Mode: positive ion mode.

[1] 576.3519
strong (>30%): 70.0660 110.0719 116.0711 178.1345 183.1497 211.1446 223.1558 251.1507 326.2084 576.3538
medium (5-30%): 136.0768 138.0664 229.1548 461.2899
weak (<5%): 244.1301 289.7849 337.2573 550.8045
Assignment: Likely formula C28H45N7O6 ([M+H]+, ion C28H46N7O6+). (p = 1.00). RT 427 s.
Annotated peaks: 70.0660 C4H8N+ | 110.0719 C5H8N3+ | 116.0711 C5H10NO2+ | 136.0768 C8H10NO+ | 138.0664 C6H8N3O+ | 178.1345 C10H16N3+ | 183.1497 C10H19N2O+ | 211.1446 C11H19N2O2+ | 223.1558 C11H19N4O+ | 229.1548 C11H21N2O3+ | 244.1301 C10H18N3O4+ | 326.2084 C16H28N3O4+ | 337.2573 C13H33N6O4+ | 576.3538 C28H46N7O6+ precursor
Possible structures for C28H45N7O6 [M+H]+ (probability): CC(C)CC(NC(=O)C1CCCN1C(=O)C(CC(C)C)NC(=O)C(N)Cc1cnc[nH]1)C(=O)N1CCCC1C(=O)O (30%) | CC(C)CC(N)C(=O)NC(Cc1cnc[nH]1)C(=O)N1CCCC1C(=O)NC(CC(C)C)C(=O)N1CCCC1C(=O)O (in silico) (4%) | not listed (66%)

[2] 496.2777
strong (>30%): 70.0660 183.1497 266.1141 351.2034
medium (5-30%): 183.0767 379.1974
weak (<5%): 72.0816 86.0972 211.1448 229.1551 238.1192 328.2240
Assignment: Likely formula C23H37N5O7 ([M+H]+, ion C23H38N5O7+). Likely class: Polypeptides. (p = 0.94). RT 431 s.
Annotated peaks: 70.0660 C4H8N+ | 86.0972 C5H12N+ | 183.0767 C8H11N2O3+ | 183.1497 C10H19N2O+ | 238.1192 C11H16N3O3+ | 266.1141 C12H16N3O4+ | 328.2240 C16H30N3O4+ (loss of C7H8N2O3) | 351.2034 C17H27N4O4+ (loss of C6H11NO3)
Possible structures for C23H37N5O7 [M+H]+ (probability): CCC(C)C(NC(=O)C1CCCN1C(=O)CNC(=O)C1CCC(=O)N1)C(=O)NC(C(=O)O)C(C)C (in silico) (8%) | CC(C)CC(NC(=O)C1CCCN1C(=O)CNC(=O)C1CCC(=O)N1)C(=O)NC(C(=O)O)C(C)C (in silico) (6%) | not listed (86%)

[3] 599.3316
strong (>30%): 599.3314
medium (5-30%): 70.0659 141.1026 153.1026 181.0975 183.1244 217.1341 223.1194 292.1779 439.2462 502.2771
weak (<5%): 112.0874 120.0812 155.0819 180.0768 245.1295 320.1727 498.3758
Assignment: Likely formula C29H42N8O6 ([M+H]+, ion C29H43N8O6+). (p = 0.93). RT 433 s.
Annotated peaks: 70.0659 C4H8N+ | 112.0874 C5H10N3+ | 120.0812 C8H10N+ | 141.1026 C7H13N2O+ | 153.1026 C8H13N2O+ | 155.0819 C7H11N2O2+ | 180.0768 C8H10N3O2+ | 181.0975 C9H13N2O2+ | 183.1244 C8H15N4O+ | 217.1341 C13H17N2O+ | 223.1194 C10H15N4O2+ | 245.1295 C14H17N2O2+ | 292.1779 C14H22N5O2+ | 320.1727 C15H22N5O3+ | 439.2462 C23H31N6O3+ (loss of C6H12N2O3) | 599.3314 C29H43N8O6+ precursor

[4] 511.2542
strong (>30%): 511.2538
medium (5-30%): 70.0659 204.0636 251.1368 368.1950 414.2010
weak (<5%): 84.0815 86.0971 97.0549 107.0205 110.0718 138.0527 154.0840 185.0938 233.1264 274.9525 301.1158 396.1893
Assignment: Likely formula C25H36N4O6 ([M+Na]+, ion C25H36N4NaO6+). Likely class: Polypeptides. (p = 0.99). RT 427 s.
Annotated peaks: 70.0659 C4H8N+ | 84.0815 C5H10N+ | 86.0971 C5H12N+ | 110.0718 C5H8N3+ | 138.0527 C5H9NNaO2+ | 154.0840 C6H13NNaO2+ | 185.0938 C11H14NaO+ | 204.0636 C9H11NNaO3+ | 233.1264 C11H18N2NaO2+ | 301.1158 C11H17N4O6+ | 368.1950 C19H27N3NaO3+ (loss of C6H9NO3) | 414.2010 C20H29N3NaO5+ (loss of C5H7NO) | 511.2538 C25H36N4NaO6+ precursor
Possible structures for C25H36N4O6 [M+Na]+ (probability): CC(C)CC(N)C(=O)N1CCCC1C(=O)NC(Cc1ccc(O)cc1)C(=O)N1CCCC1C(=O)O (11%) | CCC(C)C(N)C(=O)N1CCCC1C(=O)NC(Cc1ccc(O)cc1)C(=O)N1CCCC1C(=O)O (in silico) (8%) | not listed (81%)

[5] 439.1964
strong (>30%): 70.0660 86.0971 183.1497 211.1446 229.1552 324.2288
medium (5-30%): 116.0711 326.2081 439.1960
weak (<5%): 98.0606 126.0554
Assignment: Likely formula C21H28N4O5 ([M+Na]+, ion C21H28N4NaO5+). This ion alone may not settle the call. (p = 0.92). RT 428 s.
Annotated peaks: 70.0660 C4H8N+ | 86.0971 C5H12N+ | 98.0606 C5H8NO+ | 116.0711 C5H10NO2+ | 183.1497 C10H19N2O+ | 211.1446 C11H19N2O2+ | 229.1552 C11H21N2O3+ | 439.1960 C21H28N4NaO5+ precursor

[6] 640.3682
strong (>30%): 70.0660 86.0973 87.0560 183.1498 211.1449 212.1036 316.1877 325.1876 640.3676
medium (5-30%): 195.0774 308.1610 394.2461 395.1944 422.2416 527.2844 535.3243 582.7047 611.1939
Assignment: Likely formula C29H49N7O9 ([M+H]+, ion C29H50N7O9+). (p = 0.97). RT 429 s.
Annotated peaks: 70.0660 C4H8N+ | 86.0973 C5H12N+ | 87.0560 C3H7N2O+ | 183.1498 C10H19N2O+ | 195.0774 C9H11N2O3+ | 211.1449 C11H19N2O2+ | 212.1036 C9H14N3O3+ | 308.1610 C15H22N3O4+ | 316.1877 C14H26N3O5+ | 395.1944 C18H27N4O6+ | 422.2416 C20H32N5O5+ | 527.2844 C23H39N6O8+ (loss of C6H11NO) | 535.3243 C26H43N6O6+ (loss of C3H7NO3) | 640.3676 C29H50N7O9+ precursor

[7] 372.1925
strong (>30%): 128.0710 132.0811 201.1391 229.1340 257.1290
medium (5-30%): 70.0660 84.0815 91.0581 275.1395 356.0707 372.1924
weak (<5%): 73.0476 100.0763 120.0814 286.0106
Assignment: Likely formula C20H25N3O4 ([M+H]+, ion C20H26N3O4+). (p = 0.86). RT 428 s.
Annotated peaks: 70.0660 C4H8N+ | 84.0815 C5H10N+ | 120.0814 C8H10N+ | 128.0710 C6H10NO2+ | 132.0811 C9H10N+ | 201.1391 C13H17N2+ (loss of C7H9NO4) | 229.1340 C14H17N2O+ (loss of C6H9NO3) | 257.1290 C15H17N2O2+ (loss of C5H9NO2) | 275.1395 C15H19N2O3+ (loss of C5H7NO) | 372.1924 C20H26N3O4+ precursor
Possible structures for C20H25N3O4 [M+H]+ (probability): O=C(O)C1CCCN1C(=O)C(Cc1ccccc1)N1CN2CCCC2C1=O (in silico) (10%) | not listed (90%)

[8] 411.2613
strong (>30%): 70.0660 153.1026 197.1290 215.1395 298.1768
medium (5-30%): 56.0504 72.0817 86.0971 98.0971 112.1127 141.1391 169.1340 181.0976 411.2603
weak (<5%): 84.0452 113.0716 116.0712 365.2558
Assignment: Likely formula C20H34N4O5 ([M+H]+, ion C20H35N4O5+). (p = 0.98). RT 432 s.
Annotated peaks: 56.0504 C3H6N+ | 70.0660 C4H8N+ | 72.0817 C4H10N+ | 86.0971 C5H12N+ | 98.0971 C6H12N+ | 112.1127 C7H14N+ | 116.0712 C5H10NO2+ | 141.1391 C8H17N2+ | 153.1026 C8H13N2O+ | 169.1340 C9H17N2O+ | 181.0976 C9H13N2O2+ | 197.1290 C10H17N2O2+ | 215.1395 C10H19N2O3+ (loss of C10H16N2O2) | 298.1768 C14H24N3O4+ (loss of C6H11NO) | 365.2558 C19H33N4O3+ (loss of CH2O2) | 411.2603 C20H35N4O5+ precursor

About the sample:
Source: Pseudomonas baetica
Instrument: Q Exactive
Preparation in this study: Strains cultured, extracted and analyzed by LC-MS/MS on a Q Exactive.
Sample: strain: 04-6(1)
Project: Tiny Earth JGI strains Batch 1
Keywords: Tiny Earth, JGI, Antibiotic Discovery
